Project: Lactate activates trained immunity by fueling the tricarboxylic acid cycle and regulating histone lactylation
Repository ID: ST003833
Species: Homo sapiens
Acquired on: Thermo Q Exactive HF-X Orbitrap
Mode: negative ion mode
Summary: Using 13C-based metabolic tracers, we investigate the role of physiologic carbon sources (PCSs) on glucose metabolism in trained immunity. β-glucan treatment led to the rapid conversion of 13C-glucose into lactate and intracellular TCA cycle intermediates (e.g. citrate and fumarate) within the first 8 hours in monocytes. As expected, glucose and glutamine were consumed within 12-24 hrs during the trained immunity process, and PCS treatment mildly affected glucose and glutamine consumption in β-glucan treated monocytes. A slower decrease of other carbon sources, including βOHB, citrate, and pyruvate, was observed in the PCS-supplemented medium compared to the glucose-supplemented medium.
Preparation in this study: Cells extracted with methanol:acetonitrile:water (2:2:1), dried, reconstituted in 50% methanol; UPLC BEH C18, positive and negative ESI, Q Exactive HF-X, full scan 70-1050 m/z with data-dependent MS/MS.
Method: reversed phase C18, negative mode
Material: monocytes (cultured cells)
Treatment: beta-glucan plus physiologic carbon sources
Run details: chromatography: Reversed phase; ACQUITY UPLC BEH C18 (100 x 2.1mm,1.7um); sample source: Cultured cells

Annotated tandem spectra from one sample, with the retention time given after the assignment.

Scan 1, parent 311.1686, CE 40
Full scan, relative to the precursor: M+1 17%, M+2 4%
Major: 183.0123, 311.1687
Ion C17H27O3S-, likely [M-H]- of C17H28O3S; structure open. Likely class: Benzene and substituted derivatives. Retention time: 9.2 min.
Ranked candidates for C17H28O3S [M-H]-: 13% 4-undecan-3-ylbenzenesulfonic acid, CCCCCCCCC(CC)c1ccc(S(=O)(=O)O)cc1 | 11% 4-undecan-6-ylbenzenesulfonic acid, CCCCCC(CCCCC)c1ccc(S(=O)(=O)O)cc1 | 7% C11-LAS, CCCCCCC(CCCC)c1ccc(S(=O)(=O)O)cc1 | 7% 4-undecan-2-ylbenzenesulfonic acid, CCCCCCCCCC(C)c1ccc(S(=O)(=O)O)cc1 | 62% not listed

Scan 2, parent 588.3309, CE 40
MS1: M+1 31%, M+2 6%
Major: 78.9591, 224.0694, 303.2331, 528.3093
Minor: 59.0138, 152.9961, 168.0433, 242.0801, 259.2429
Lipid: LPC 20:4 (C28H50NO7P, [M+HCOO]-). Retention time: 9.8 min.

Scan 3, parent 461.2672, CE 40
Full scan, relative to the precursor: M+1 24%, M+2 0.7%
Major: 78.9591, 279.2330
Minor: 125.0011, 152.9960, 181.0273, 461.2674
Ion C23H42O7P-, likely [M-H]- of C23H43O7P; structure open. Likely class: Glycerophospholipids. Retention time: 9.8 min.
Ranked candidates for C23H43O7P [M-H]-: 50% CCCCCC=CCC=CCCCCCCCC(=O)OCC(O)COP(=O)(O)OCC | 4% CCCCCC=CCC=CCCCCCCCC(=O)OC(CO)COP(=O)(O)OCC (in silico) | 46% not listed

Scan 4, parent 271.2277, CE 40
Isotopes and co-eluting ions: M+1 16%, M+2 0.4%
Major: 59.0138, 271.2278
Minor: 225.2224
The ion is C16H31O3-. Likely class: Fatty Acyls. Retention time: 9.6 min.

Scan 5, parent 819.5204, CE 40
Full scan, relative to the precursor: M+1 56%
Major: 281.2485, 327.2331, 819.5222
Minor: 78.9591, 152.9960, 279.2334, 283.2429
[M-H]- of PG 18:1_22:6, C46H77O10P (rule-based lipid annotation). Retention time: 9.9 min.

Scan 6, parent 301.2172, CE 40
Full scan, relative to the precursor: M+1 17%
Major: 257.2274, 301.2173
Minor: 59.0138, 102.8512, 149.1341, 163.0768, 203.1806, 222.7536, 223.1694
[M-H]- of FA 20:5, C20H30O2. Retention time: 9.8 min.

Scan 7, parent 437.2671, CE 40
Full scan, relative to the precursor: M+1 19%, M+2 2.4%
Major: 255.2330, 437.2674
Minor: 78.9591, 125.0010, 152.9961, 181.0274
Ion C21H42O7P-, likely [M-H]- of C21H43O7P; structure open. Likely class: Glycerophospholipids. Retention time: 10.0 min.
Ranked candidates for C21H43O7P [M-H]-: 50% CCCCCCCCCCCCCCCC(=O)OCC(O)COP(=O)(O)OCC | 10% CCCCCCCCCCCCCCCC(=O)OCC(O)COP(=O)(OC)OC | 4% CCCCCCCCCCCCCCCC(=O)OC(CO)COP(=O)(O)OCC (in silico) | 36% not listed

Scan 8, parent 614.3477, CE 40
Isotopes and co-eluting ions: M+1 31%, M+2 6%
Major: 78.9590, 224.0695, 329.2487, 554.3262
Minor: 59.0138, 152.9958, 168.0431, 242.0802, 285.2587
Fragments are those of a lysophosphatidylcholine. Mass fits LPC 22:5, C30H52NO7P, as [M+HCOO]-. Retention time: 9.9 min.

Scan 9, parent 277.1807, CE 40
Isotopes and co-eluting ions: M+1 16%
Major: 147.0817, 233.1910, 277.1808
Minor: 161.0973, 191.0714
Ion C17H25O3-, likely [M-H]- of C17H26O3; structure open. Likely class: Benzene and substituted derivatives. Retention time: 8.9 min.

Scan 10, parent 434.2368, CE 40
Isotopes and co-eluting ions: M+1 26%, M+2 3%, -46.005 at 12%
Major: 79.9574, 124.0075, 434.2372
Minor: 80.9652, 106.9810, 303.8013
The ion is C24H36NO4S-. Retention time: 9.5 min.

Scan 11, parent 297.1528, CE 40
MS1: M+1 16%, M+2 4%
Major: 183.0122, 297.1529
Ion C16H25O3S-, likely [M-H]- of C16H26O3S; structure open. Likely class: Benzene and substituted derivatives. Retention time: 8.9 min.
Ranked candidates for C16H26O3S [M-H]-: 7% 4-decylbenzenesulfonic acid, CCCCCCCCCCc1ccc(S(=O)(=O)O)cc1 | 5% 4-decan-3-ylbenzenesulfonic acid, CCCCCCCC(CC)c1ccc(S(=O)(=O)O)cc1 | 4% C10-LAS, CCCCCCC(CCC)c1ccc(S(=O)(=O)O)cc1 | 84% not listed

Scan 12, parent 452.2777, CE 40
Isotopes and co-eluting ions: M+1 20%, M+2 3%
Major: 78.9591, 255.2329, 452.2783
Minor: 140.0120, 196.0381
lysophosphatidylethanolamine; LPE 16:0; C21H44NO7P; [M-H]-. Retention time: 10.0 min.

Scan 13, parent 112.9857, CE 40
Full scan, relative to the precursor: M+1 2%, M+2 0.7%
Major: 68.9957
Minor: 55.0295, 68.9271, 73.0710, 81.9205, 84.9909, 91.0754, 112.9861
Ion C2F3O2-, likely [M-H]- of C2HF3O2; structure open. Retention time: 9.2 min.
Ranked candidates for C2HF3O2 [M-H]-: 49% Trifluoroacetic acid, O=C(O)C(F)(F)F | 14% 2,2-difluoro-2-hydroxyacetyl fluoride, O=C(F)C(O)(F)F | 37% not listed

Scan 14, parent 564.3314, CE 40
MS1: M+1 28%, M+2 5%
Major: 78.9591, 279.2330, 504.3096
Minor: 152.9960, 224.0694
Fragments are those of a lysophosphatidylcholine. Mass fits LPC 18:2, C26H50NO7P, as [M+HCOO]-. Retention time: 9.8 min.

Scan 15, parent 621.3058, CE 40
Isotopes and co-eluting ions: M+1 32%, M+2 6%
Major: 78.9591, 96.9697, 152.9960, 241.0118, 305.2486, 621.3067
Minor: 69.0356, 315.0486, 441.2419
Lipid: LPI 20:3 (C29H51O12P, [M-H]-). The chain is known only by its carbons and double bonds. Retention time: 9.7 min.

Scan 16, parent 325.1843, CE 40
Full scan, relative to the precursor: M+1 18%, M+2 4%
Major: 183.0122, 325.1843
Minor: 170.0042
Ion C18H29O3S-, likely [M-H]- of C18H30O3S; structure open. Likely class: Benzene and substituted derivatives. Retention time: 9.5 min.
Ranked candidates for C18H30O3S [M-H]-: 17% 4-dodecan-3-ylbenzenesulfonic acid, CCCCCCCCCC(CC)c1ccc(S(=O)(=O)O)cc1 | 12% 4-dodecan-6-ylbenzenesulfonic acid, CCCCCCC(CCCCC)c1ccc(S(=O)(=O)O)cc1 | 6% 4-dodecan-2-ylbenzenesulfonic acid, CCCCCCCCCCC(C)c1ccc(S(=O)(=O)O)cc1 | 5% Dodecylbenzenesulfonic acid, CCCCCCCCCCCCc1ccc(S(=O)(=O)O)cc1 | 60% not listed

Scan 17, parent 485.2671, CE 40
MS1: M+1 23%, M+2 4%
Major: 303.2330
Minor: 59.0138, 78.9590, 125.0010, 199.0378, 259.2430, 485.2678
Ion C25H42O7P-, likely [M-H]- of C25H43O7P; structure open. Likely class: Glycerophospholipids. Retention time: 9.7 min.
Ranked candidates for C25H43O7P [M-H]-: 10% CCCCCC=CCC=CCC=CCC=CCCCC(=O)OCC(O)COP(=O)(O)OCC (in silico) | 7% CCCCCC=CCC=CCC=CCC=CCCCC(=O)OC(CO)COP(=O)(O)OCC (in silico) | 83% not listed

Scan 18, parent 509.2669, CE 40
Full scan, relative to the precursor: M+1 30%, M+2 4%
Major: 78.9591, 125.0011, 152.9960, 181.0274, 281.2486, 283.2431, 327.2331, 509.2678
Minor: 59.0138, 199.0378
Best ion formula, uncertain: C27H42O7P-. Retention time: 9.7 min.

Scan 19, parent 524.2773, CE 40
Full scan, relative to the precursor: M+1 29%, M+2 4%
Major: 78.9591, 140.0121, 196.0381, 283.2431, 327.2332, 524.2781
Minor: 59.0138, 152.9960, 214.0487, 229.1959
LPE 22:6, C27H44NO7P, [M-H]-; lysophosphatidylethanolamine by its class-specific fragments. Retention time: 9.8 min.

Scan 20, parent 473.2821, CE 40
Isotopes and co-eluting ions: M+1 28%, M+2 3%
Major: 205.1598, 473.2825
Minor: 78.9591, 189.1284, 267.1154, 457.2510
Ion C28H42O4P-, likely [M-H]- of C28H43O4P; structure open. Retention time: 9.9 min.
Ranked candidates for C28H43O4P [M-H]-: 44% bis(2,4-ditert-butylphenyl) hydrogen phosphate, CC(C)(C)c1ccc(OP(=O)(O)Oc2ccc(C(C)(C)C)cc2C(C)(C)C)c(C(C)(C)C)c1 | 11% bis(3,5-ditert-butyl-4-hydroxyphenyl)phosphinic acid, CC(C)(C)c1cc(P(=O)(O)c2cc(C(C)(C)C)c(O)c(C(C)(C)C)c2)cc(C(C)(C)C)c1O | 4% bis(3,5-ditert-butylphenyl) hydrogen phosphate, CC(C)(C)c1cc(OP(=O)(O)Oc2cc(C(C)(C)C)cc(C(C)(C)C)c2)cc(C(C)(C)C)c1 | 41% not listed

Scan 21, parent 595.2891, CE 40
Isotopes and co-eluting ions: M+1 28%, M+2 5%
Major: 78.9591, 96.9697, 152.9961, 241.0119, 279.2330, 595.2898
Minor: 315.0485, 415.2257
Lipid: LPI 18:2 (C27H49O12P, [M-H]-). Double-bond position and branching are not determined. Retention time: 9.5 min.

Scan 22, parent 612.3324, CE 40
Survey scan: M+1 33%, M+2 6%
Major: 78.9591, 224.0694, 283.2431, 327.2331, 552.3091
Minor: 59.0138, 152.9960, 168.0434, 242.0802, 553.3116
[M+HCOO]- of LPC 22:6, C30H50NO7P (rule-based lipid annotation). Retention time: 9.8 min.

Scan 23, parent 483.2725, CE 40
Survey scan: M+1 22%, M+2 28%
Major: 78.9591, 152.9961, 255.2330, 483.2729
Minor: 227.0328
LPG 16:0, C22H45O9P, [M-H]-; lysophosphatidylglycerol by its class-specific fragments. Retention time: 9.7 min.

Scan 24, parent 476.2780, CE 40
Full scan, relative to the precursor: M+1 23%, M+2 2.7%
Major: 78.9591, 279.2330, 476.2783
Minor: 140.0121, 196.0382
lysophosphatidylethanolamine; LPE 18:2; C23H44NO7P; [M-H]-. Retention time: 9.8 min.

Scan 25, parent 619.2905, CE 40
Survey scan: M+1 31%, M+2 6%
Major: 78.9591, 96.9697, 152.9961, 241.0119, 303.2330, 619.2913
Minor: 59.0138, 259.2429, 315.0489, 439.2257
LPI 20:4, C29H49O12P, [M-H]-; lysophosphatidylinositol by its class-specific fragments. Retention time: 9.5 min.

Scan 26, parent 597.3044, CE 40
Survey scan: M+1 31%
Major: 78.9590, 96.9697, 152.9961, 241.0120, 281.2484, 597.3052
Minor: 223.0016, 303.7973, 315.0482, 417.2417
LPI 18:1, C27H51O12P, [M-H]-; lysophosphatidylinositol by its class-specific fragments. Retention time: 9.8 min.

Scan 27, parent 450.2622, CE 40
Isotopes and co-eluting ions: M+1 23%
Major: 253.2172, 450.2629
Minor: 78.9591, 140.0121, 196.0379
lysophosphatidylethanolamine; LPE 16:1; C21H42NO7P; [M-H]-. Retention time: 9.7 min.

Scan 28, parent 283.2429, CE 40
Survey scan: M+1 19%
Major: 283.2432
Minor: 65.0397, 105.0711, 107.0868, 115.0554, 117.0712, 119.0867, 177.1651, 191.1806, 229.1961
Ion C21H31-, likely [M-H]- of C21H32; structure open. Retention time: 10.0 min.
Ranked candidates for C21H32 [M-H]-: 15% pentadeca-1,3-dienylbenzene, CCCCCCCCCCCC=CC=Cc1ccccc1 | 12% C#CCCCCCC#CCCCCCCCCCCC#C (in silico) | 73% not listed

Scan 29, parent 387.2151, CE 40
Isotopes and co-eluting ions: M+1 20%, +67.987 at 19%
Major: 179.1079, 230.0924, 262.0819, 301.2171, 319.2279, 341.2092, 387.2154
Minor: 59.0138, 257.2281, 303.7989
The ion is C21H32NaO5-. Likely class: Fatty Acyls. This ion alone may not settle the call. Retention time: 9.1 min.

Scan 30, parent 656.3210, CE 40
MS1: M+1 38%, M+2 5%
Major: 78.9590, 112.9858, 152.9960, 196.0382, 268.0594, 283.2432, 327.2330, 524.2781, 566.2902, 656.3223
The ion is C30H52NNaO11P-. This ion alone may not settle the call. Retention time: 9.7 min.

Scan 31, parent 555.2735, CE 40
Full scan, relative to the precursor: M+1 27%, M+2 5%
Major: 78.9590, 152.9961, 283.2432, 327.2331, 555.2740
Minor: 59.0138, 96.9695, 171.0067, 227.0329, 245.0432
LPG 22:6, C28H45O9P, [M-H]-; lysophosphatidylglycerol by its class-specific fragments. Retention time: 9.5 min.

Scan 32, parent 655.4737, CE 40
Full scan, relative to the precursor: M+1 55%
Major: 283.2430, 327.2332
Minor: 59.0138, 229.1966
The ion is C44H63O4-. Likely class: Fatty Acyls. Retention time: 10.0 min.

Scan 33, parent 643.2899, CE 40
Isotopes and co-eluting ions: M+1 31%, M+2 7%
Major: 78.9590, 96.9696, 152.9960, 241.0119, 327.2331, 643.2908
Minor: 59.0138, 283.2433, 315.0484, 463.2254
Fragments are those of a lysophosphatidylinositol. Mass fits LPI 22:6, C31H49O12P, as [M-H]-. Retention time: 9.5 min.
